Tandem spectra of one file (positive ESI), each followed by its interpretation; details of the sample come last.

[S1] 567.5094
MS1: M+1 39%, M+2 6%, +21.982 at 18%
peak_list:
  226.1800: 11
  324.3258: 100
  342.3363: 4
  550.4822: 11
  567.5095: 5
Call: Ion formula probably C34H67N2O4+. Estimated probability 0.77. RT 358 s. Collision energy 23.
Peaks:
  567.5095 C34H67N2O4+ precursor
  550.4822 C34H64NO4+ (NH3 lost)
  342.3363 C21H44NO2+
  324.3258 C21H42NO+
  226.1800 C13H24NO2+

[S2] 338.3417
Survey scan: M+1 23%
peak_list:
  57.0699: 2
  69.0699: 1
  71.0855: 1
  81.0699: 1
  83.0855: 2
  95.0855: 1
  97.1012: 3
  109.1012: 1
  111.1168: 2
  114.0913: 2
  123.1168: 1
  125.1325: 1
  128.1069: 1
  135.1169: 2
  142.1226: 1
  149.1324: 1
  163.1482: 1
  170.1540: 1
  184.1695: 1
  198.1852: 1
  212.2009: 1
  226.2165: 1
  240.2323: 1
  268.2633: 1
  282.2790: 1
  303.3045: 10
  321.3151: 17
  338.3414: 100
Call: Likely formula C22H43NO ([M+H]+, ion C22H44NO+). Likely class: Fatty Acyls. Estimated probability 1.00. RT 362 s. Collision energy 23.
Peaks:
  338.3414 C22H44NO+ precursor
  321.3151 C22H41O+ (NH3 lost)
  303.3045 C22H39+ (H2O + NH3 lost)
  282.2790 C18H36NO+ (C4H8 lost)
  268.2633 C17H34NO+ (C5H10 lost)
  240.2323 C15H30NO+ (C7H14 lost)
  226.2165 C14H28NO+
  212.2009 C13H26NO+
  198.1852 C12H24NO+
  184.1695 C11H22NO+
  170.1540 C10H20NO+
  163.1482 C12H19+
  149.1324 C11H17+
  142.1226 C8H16NO+
  135.1169 C10H15+
  128.1069 C7H14NO+
  125.1325 C9H17+
  123.1168 C9H15+
  114.0913 C6H12NO+
  111.1168 C8H15+
  109.1012 C8H13+
  97.1012 C7H13+
  95.0855 C7H11+
  83.0855 C6H11+
  81.0699 C6H9+
  71.0855 C5H11+
  69.0699 C5H9+
  57.0699 C4H9+

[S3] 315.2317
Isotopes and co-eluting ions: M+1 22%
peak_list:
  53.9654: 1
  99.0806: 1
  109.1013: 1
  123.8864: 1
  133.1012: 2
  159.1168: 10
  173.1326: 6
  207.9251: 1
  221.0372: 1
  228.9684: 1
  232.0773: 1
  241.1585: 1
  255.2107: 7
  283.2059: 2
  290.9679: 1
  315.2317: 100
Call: Likely formula C21H30O2 ([M+H]+, ion C21H31O2+). Likely class: Prenol lipids. Estimated probability 0.94. RT 331 s. Collision energy 23.
Candidates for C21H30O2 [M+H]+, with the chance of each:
  Methyl dehydroabietate, COC(=O)C1(C)CCCC2(C)c3ccc(C(C)C)cc3CCC12 49%
  Cc1c(C(C)C)ccc2c1CCC1C(C)(C(=O)O)CCCC21C 6%
  not listed 45%
Peaks:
  315.2317 C21H31O2+ precursor
  283.2059 C20H27O+ (CH4O lost)
  255.2107 C19H27+ (C2H4O2 lost)
  241.1585 C17H21O+ (C4H10O lost)
  173.1326 C13H17+
  159.1168 C12H15+
  133.1012 C10H13+
  109.1013 C8H13+
  99.0806 C6H11O+

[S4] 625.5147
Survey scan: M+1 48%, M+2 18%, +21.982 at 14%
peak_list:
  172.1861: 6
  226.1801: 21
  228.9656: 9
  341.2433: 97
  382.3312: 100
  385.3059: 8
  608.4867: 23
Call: Level 4: C36H69N2O6+. RT 348 s. Collision energy 23.
Peaks:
  608.4867 C36H66NO6+ (NH3 lost)
  385.3059 C21H41N2O4+
  382.3312 C23H44NO3+
  341.2433 C18H33N2O4+
  226.1801 C13H24NO2+

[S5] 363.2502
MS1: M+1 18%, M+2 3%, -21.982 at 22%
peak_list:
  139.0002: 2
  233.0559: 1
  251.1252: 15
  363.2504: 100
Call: The ion is C20H36NaO4+. Likely class: Fatty Acyls. Estimated probability 1.00. RT 332 s. Collision energy 23.
Candidates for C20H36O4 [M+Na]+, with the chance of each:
  Bis(2-ethylhexyl), CCCCC(CC)COC(=O)C=CC(=O)OCC(CC)CCCC 21%
  not listed 79%
Peaks:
  363.2504 C20H36NaO4+ precursor
  251.1252 C12H20NaO4+
  139.0002 C4H4NaO4+

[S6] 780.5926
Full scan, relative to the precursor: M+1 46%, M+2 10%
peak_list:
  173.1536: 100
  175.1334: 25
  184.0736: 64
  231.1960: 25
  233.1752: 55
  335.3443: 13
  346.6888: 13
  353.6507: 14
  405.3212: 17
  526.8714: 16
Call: Precursor ion composition C45H83NO7P+; no structure assigned. RT 342 s. Collision energy 23.
Peaks:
  233.1752 C12H25O4+
  231.1960 C13H27O3+
  184.0736 C5H15NO4P+
  175.1334 C9H19O3+
  173.1536 C10H21O2+

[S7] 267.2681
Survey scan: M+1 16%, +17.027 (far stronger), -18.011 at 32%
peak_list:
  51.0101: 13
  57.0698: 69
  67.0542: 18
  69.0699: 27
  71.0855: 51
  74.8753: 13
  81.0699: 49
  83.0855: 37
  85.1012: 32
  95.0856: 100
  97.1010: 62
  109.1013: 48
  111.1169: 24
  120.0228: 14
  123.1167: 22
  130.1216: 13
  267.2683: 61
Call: The ion is C18H35O+. Likely class: Fatty Acyls. Estimated probability 1.00. RT 341 s. Collision energy 23.
Peaks:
  267.2683 C18H35O+ precursor
  123.1167 C9H15+
  111.1169 C8H15+
  109.1013 C8H13+
  97.1010 C7H13+
  95.0856 C7H11+
  85.1012 C6H13+
  83.0855 C6H11+
  81.0699 C6H9+
  71.0855 C5H11+
  69.0699 C5H9+
  67.0542 C5H7+
  57.0698 C4H9+

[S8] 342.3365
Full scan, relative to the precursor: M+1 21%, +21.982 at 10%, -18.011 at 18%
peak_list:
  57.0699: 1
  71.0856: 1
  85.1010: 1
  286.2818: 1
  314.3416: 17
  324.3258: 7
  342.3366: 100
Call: Likely formula C21H43NO2 ([M+H]+, ion C21H44NO2+). Estimated probability 0.87. RT 342 s. Collision energy 23.
Peaks:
  342.3366 C21H44NO2+ precursor
  324.3258 C21H42NO+ (H2O lost)
  314.3416 C20H44NO+ (CO lost)
  85.1010 C6H13+
  71.0856 C5H11+
  57.0699 C4H9+

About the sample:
Species: Homo sapiens
Instrument: Thermo Orbitrap Exploris 240
Preparation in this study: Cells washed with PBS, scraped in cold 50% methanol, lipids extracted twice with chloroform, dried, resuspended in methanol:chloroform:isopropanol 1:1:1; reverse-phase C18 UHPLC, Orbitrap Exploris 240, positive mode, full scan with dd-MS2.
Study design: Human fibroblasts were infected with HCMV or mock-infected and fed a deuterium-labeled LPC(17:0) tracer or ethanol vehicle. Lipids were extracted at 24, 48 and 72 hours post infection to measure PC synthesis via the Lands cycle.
Material: cultured fibroblast cells
Time: 48 hours post infection
Treatment: HCMV infection (TB40/E-GFP)
Strain: HFF-hTERT fibroblasts
Data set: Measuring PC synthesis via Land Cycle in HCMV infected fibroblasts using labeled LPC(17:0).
